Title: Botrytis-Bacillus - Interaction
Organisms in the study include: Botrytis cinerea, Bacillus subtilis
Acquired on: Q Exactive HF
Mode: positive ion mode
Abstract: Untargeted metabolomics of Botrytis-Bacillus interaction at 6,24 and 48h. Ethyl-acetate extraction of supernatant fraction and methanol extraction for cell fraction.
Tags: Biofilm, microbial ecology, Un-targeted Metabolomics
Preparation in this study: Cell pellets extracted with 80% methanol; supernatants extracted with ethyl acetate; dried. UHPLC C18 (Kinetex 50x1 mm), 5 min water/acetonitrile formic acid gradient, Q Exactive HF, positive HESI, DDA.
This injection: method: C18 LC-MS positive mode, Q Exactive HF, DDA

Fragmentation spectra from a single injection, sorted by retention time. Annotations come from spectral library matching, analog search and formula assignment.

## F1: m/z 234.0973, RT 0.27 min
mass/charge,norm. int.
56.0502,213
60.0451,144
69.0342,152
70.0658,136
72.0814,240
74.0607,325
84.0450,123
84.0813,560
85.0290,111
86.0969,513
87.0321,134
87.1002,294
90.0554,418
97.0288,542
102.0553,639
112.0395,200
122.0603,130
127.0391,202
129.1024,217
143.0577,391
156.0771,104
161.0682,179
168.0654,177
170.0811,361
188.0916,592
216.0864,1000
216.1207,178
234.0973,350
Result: Composition C9H16NO6+; not identified further. Class: Carboxylic acids and derivatives.
Assigned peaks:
  m/z 56.0502 C3H6N+
  m/z 60.0451 C2H6NO+
  m/z 69.0342 C4H5O+
  m/z 70.0658 C4H8N+
  m/z 72.0814 C4H10N+
  m/z 74.0607 C3H8NO+
  m/z 84.0450 C4H6NO+
  m/z 84.0813 C5H10N+
  m/z 85.0290 C4H5O2+
  m/z 86.0969 C5H12N+
  m/z 90.0554 C3H8NO2+
  m/z 97.0288 C5H5O2+
  m/z 102.0553 C4H8NO2+
  m/z 112.0395 C5H6NO2+
  m/z 122.0603 C7H8NO+
  m/z 127.0391 C6H7O3+
  m/z 168.0654 C8H10NO3+
  m/z 170.0811 C8H12NO3+
  m/z 188.0916 C8H14NO4+
  m/z 216.0864 C9H14NO5+
  m/z 234.0973 C9H16NO6+ precursor

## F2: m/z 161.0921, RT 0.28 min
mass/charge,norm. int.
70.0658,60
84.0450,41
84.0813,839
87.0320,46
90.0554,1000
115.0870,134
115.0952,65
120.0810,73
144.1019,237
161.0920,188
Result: Composition C6H13N2O3+; not identified further. Class: Carboxylic acids and derivatives.
Assigned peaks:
  m/z 70.0658 C4H8N+
  m/z 84.0450 C4H6NO+
  m/z 84.0813 C5H10N+
  m/z 90.0554 C3H8NO2+
  m/z 115.0870 C5H11N2O+
  m/z 161.0920 C6H13N2O3+ precursor

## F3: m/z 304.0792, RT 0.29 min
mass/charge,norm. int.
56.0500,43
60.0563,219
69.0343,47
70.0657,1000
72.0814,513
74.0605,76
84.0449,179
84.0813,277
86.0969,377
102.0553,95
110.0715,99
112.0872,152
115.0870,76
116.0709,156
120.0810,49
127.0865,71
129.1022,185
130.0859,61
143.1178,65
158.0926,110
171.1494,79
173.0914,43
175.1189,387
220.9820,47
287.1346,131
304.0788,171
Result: Composition C13H15NNaO6+; not identified further. Another ion of the same compound would help confirm this.
Assigned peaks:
  m/z 56.0500 C3H6N+
  m/z 69.0343 C4H5O+
  m/z 70.0657 C4H8N+
  m/z 72.0814 C4H10N+
  m/z 74.0605 C3H8NO+
  m/z 84.0449 C4H6NO+
  m/z 84.0813 C5H10N+
  m/z 86.0969 C5H12N+
  m/z 102.0553 C4H8NO2+
  m/z 116.0709 C5H10NO2+
  m/z 120.0810 C8H10N+
  m/z 130.0859 C6H12NO2+
  m/z 304.0788 C13H15NNaO6+ precursor

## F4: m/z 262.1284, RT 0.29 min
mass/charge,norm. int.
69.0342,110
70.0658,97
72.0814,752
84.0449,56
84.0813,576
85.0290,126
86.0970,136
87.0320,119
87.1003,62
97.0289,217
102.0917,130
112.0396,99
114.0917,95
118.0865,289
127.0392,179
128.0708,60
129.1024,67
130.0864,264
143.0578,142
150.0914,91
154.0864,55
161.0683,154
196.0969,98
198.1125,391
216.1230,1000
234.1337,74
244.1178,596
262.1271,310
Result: Composition C11H20NO6+; not identified further. Class: Carboxylic acids and derivatives.
Assigned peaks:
  m/z 69.0342 C4H5O+
  m/z 70.0658 C4H8N+
  m/z 72.0814 C4H10N+
  m/z 84.0449 C4H6NO+
  m/z 84.0813 C5H10N+
  m/z 85.0290 C4H5O2+
  m/z 86.0970 C5H12N+
  m/z 97.0289 C5H5O2+
  m/z 102.0917 C5H12NO+
  m/z 112.0396 C5H6NO2+
  m/z 114.0917 C6H12NO+
  m/z 118.0865 C5H12NO2+
  m/z 127.0392 C6H7O3+
  m/z 128.0708 C6H10NO2+
  m/z 130.0864 C6H12NO2+
  m/z 150.0914 C9H12NO+
  m/z 154.0864 C8H12NO2+
  m/z 196.0969 C10H14NO3+
  m/z 198.1125 C10H16NO3+
  m/z 216.1230 C10H18NO4+
  m/z 234.1337 C10H20NO5+
  m/z 244.1178 C11H18NO5+
  m/z 262.1271 C11H20NO6+ precursor

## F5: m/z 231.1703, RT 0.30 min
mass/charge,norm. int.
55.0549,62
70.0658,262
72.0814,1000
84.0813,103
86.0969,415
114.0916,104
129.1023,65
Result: Likely formula C11H22N2O3 ([M+H]+, ion C11H23N2O3+).
Candidates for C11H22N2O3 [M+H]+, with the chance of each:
  0.08 Valylleucine, CC(C)CC(NC(=O)C(N)C(C)C)C(=O)O
  0.05 ValylIsoleucine, CCC(C)C(NC(=O)C(N)C(C)C)C(=O)O
  0.87 not listed
Assigned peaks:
  m/z 55.0549 C4H7+
  m/z 70.0658 C4H8N+
  m/z 72.0814 C4H10N+
  m/z 84.0813 C5H10N+
  m/z 86.0969 C5H12N+
  m/z 114.0916 C6H12NO+
  m/z 129.1023 C6H13N2O+

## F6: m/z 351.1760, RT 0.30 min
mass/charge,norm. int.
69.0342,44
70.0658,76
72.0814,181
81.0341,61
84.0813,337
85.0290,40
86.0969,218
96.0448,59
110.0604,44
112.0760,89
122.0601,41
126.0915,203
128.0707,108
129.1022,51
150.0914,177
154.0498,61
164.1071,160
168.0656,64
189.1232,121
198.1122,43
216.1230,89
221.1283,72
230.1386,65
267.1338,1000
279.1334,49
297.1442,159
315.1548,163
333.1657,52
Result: Likely formula C14H26N2O8 ([M+H]+, ion C14H27N2O8+).
Candidates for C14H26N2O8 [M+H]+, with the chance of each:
  0.12 CC(=O)NC(CCCCNCC(=O)C(O)C(O)C(O)CO)C(=O)O (in silico)
  0.05 CC(=O)NC(CCCCNCC1(O)OCC(O)C(O)C1O)C(=O)O
  0.83 not listed
Assigned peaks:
  m/z 69.0342 C4H5O+
  m/z 70.0658 C4H8N+
  m/z 72.0814 C4H10N+
  m/z 81.0341 C5H5O+
  m/z 84.0813 C5H10N+
  m/z 85.0290 C4H5O2+
  m/z 86.0969 C5H12N+
  m/z 96.0448 C5H6NO+
  m/z 110.0604 C6H8NO+
  m/z 112.0760 C6H10NO+
  m/z 122.0601 C7H8NO+
  m/z 126.0915 C7H12NO+
  m/z 128.0707 C6H10NO2+
  m/z 129.1022 C6H13N2O+
  m/z 150.0914 C9H12NO+
  m/z 154.0498 C7H8NO3+
  m/z 164.1071 C10H14NO+
  m/z 168.0656 C8H10NO3+
  m/z 189.1232 C8H17N2O3+
  m/z 198.1122 C10H16NO3+
  m/z 216.1230 C10H18NO4+
  m/z 221.1283 C12H17N2O2+
  m/z 230.1386 C11H20NO4+
  m/z 267.1338 C13H19N2O4+
  m/z 297.1442 C14H21N2O5+
  m/z 315.1548 C14H23N2O6+
  m/z 333.1657 C14H25N2O7+

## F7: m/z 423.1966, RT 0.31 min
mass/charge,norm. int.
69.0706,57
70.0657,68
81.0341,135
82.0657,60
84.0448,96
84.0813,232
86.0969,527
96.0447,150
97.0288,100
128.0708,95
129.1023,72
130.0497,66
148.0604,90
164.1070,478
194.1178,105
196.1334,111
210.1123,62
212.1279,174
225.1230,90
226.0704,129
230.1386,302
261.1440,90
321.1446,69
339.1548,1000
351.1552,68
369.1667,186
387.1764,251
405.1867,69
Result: Likely formula C17H30N2O10 ([M+H]+, ion C17H31N2O10+). Class: Carboxylic acids and derivatives.
Candidates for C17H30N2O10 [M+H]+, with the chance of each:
  0.14 N-Fructosyl isoleucylglutamate, CCC(C)C(NCC1(O)OCC(O)C(O)C1O)C(=O)NC(CCC(=O)O)C(=O)O
  0.10 CC(C)CC(NCC(=O)C(O)C(O)C(O)CO)C(=O)NC(CCC(=O)O)C(=O)O (in silico)
  0.76 not listed
Assigned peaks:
  m/z 69.0706 C5H9+
  m/z 70.0657 C4H8N+
  m/z 81.0341 C5H5O+
  m/z 82.0657 C5H8N+
  m/z 84.0448 C4H6NO+
  m/z 84.0813 C5H10N+
  m/z 86.0969 C5H12N+
  m/z 96.0447 C5H6NO+
  m/z 97.0288 C5H5O2+
  m/z 128.0708 C6H10NO2+
  m/z 129.1023 C6H13N2O+
  m/z 130.0497 C5H8NO3+
  m/z 148.0604 C5H10NO4+
  m/z 164.1070 C10H14NO+
  m/z 194.1178 C11H16NO2+
  m/z 196.1334 C11H18NO2+
  m/z 210.1123 C11H16NO3+
  m/z 212.1279 C11H18NO3+
  m/z 225.1230 C11H17N2O3+
  m/z 230.1386 C11H20NO4+
  m/z 261.1440 C11H21N2O5+
  m/z 321.1446 C16H21N2O5+
  m/z 339.1548 C16H23N2O6+
  m/z 351.1552 C17H23N2O6+
  m/z 369.1667 C17H25N2O7+
  m/z 387.1764 C17H27N2O8+
  m/z 405.1867 C17H29N2O9+

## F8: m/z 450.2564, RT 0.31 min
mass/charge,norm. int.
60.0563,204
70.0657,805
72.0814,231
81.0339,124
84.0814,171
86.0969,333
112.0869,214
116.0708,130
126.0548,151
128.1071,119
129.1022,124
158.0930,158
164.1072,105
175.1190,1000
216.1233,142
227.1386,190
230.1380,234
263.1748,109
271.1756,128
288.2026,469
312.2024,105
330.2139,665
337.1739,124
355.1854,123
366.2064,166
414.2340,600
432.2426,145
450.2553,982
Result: Likely formula C18H35N5O8 ([M+H]+, ion C18H36N5O8+).
Assigned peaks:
  m/z 70.0657 C4H8N+
  m/z 72.0814 C4H10N+
  m/z 81.0339 C5H5O+
  m/z 84.0814 C5H10N+
  m/z 86.0969 C5H12N+
  m/z 112.0869 C5H10N3+
  m/z 116.0708 C5H10NO2+
  m/z 126.0548 C6H8NO2+
  m/z 128.1071 C7H14NO+
  m/z 129.1022 C6H13N2O+
  m/z 158.0930 C6H12N3O2+
  m/z 164.1072 C10H14NO+
  m/z 175.1190 C6H15N4O2+
  m/z 216.1233 C10H18NO4+
  m/z 227.1386 C11H19N2O3+
  m/z 288.2026 C12H26N5O3+
  m/z 312.2024 C13H30NO7+
  m/z 330.2139 C14H28N5O4+
  m/z 355.1854 C15H25N5O5+•
  m/z 450.2553 C18H36N5O8+ precursor

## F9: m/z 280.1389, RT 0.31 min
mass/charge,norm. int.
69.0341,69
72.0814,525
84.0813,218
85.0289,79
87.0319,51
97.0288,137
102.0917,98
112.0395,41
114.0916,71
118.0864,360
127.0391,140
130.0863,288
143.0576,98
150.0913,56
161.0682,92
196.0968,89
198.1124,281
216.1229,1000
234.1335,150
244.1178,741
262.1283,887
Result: Level 3: related to the [M+H]+ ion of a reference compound, CC(C)(C)C(N)C(=O)OCC(=O)C(O)C(O)C(O)CO, with -CH2 (-14.0157 Da). That gives C11H21NO7 ([M+H]+). Likely change: one CH2 fewer (demethylated form or lower homolog). The formula is firmer than the structure.
Assigned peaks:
  m/z 72.0814 C4H10N+
  m/z 84.0813 C5H10N+
  m/z 85.0289 C4H5O2+
  m/z 97.0288 C5H5O2+
  m/z 102.0917 C5H12NO+
  m/z 114.0916 C6H12NO+
  m/z 118.0864 C5H12NO2+
  m/z 130.0863 C6H12NO2+
  m/z 150.0913 C9H12NO+
  m/z 196.0968 C10H14NO3+
  m/z 198.1124 C10H16NO3+
  m/z 216.1229 C10H18NO4+
  m/z 234.1335 C10H20NO5+
  m/z 244.1178 C11H18NO5+
  m/z 262.1283 C11H20NO6+

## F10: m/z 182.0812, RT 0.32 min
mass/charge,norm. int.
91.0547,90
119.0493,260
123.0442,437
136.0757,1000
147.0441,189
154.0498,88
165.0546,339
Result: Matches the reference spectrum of Tyrosine. Formula C9H11NO3, ion [M+H]+, structure NC(Cc1ccc(O)cc1)C(=O)O. Belongs to Organic acids and derivatives / Carboxylic acids and derivatives.
Assigned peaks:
  m/z 91.0547 C7H7+
  m/z 119.0493 C8H7O+
  m/z 123.0442 C7H7O2+
  m/z 136.0757 C8H10NO+
  m/z 147.0441 C9H7O2+
  m/z 165.0546 C9H9O3+

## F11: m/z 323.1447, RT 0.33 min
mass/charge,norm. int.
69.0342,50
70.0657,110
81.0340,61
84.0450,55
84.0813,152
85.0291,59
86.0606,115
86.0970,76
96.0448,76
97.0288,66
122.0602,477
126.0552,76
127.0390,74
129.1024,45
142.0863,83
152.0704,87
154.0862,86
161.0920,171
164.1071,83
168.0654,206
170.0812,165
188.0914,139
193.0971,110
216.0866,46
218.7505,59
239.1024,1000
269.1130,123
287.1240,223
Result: Likely formula C12H22N2O8 ([M+H]+, ion C12H23N2O8+).
Assigned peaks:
  m/z 69.0342 C4H5O+
  m/z 70.0657 C4H8N+
  m/z 81.0340 C5H5O+
  m/z 84.0450 C4H6NO+
  m/z 84.0813 C5H10N+
  m/z 85.0291 C4H5O2+
  m/z 86.0606 C4H8NO+
  m/z 86.0970 C5H12N+
  m/z 96.0448 C5H6NO+
  m/z 97.0288 C5H5O2+
  m/z 122.0602 C7H8NO+
  m/z 126.0552 C6H8NO2+
  m/z 127.0390 C6H7O3+
  m/z 129.1024 C6H13N2O+
  m/z 142.0863 C7H12NO2+
  m/z 152.0704 C8H10NO2+
  m/z 154.0862 C8H12NO2+
  m/z 161.0920 C6H13N2O3+
  m/z 164.1071 C10H14NO+
  m/z 168.0654 C8H10NO3+
  m/z 170.0812 C8H12NO3+
  m/z 188.0914 C8H14NO4+
  m/z 193.0971 C10H13N2O2+
  m/z 216.0866 C9H14NO5+
  m/z 239.1024 C11H15N2O4+
  m/z 269.1130 C12H17N2O5+
  m/z 287.1240 C12H19N2O6+

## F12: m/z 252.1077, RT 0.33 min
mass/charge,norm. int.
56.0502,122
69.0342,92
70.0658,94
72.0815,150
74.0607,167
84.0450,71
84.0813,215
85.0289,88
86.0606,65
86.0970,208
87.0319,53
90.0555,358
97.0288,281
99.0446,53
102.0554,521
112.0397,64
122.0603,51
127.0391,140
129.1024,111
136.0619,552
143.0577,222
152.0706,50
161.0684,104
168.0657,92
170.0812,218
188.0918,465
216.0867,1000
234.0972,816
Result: Likely formula C9H17NO7 ([M+H]+, ion C9H18NO7+). Class: Carboxylic acids and derivatives.
Candidates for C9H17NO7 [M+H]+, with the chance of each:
  0.17 N-(1-Deoxy-1-fructosyl)alanine, CC(NCC1(O)OC(CO)C(O)C1O)C(=O)O
  0.11 N-(1-deoxy-fructopyranos-1-yl)-alanine betaine, CC(NCC1(O)OCC(O)C(O)C1O)C(=O)O
  0.06 CC(NCC(=O)C(O)C(O)C(O)CO)C(=O)O
  0.04 CC(NC(C=O)C(O)C(O)C(O)CO)C(=O)O
  0.04 CC(NC1(CO)OCC(O)C(O)C1O)C(=O)O
  0.58 not listed
Assigned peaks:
  m/z 56.0502 C3H6N+
  m/z 69.0342 C4H5O+
  m/z 70.0658 C4H8N+
  m/z 72.0815 C4H10N+
  m/z 74.0607 C3H8NO+
  m/z 84.0450 C4H6NO+
  m/z 84.0813 C5H10N+
  m/z 85.0289 C4H5O2+
  m/z 86.0606 C4H8NO+
  m/z 86.0970 C5H12N+
  m/z 90.0555 C3H8NO2+
  m/z 97.0288 C5H5O2+
  m/z 99.0446 C5H7O2+
  m/z 102.0554 C4H8NO2+
  m/z 112.0397 C5H6NO2+
  m/z 122.0603 C7H8NO+
  m/z 127.0391 C6H7O3+
  m/z 152.0706 C8H10NO2+
  m/z 168.0657 C8H10NO3+
  m/z 170.0812 C8H12NO3+
  m/z 188.0918 C8H14NO4+
  m/z 216.0867 C9H14NO5+
  m/z 234.0972 C9H16NO6+
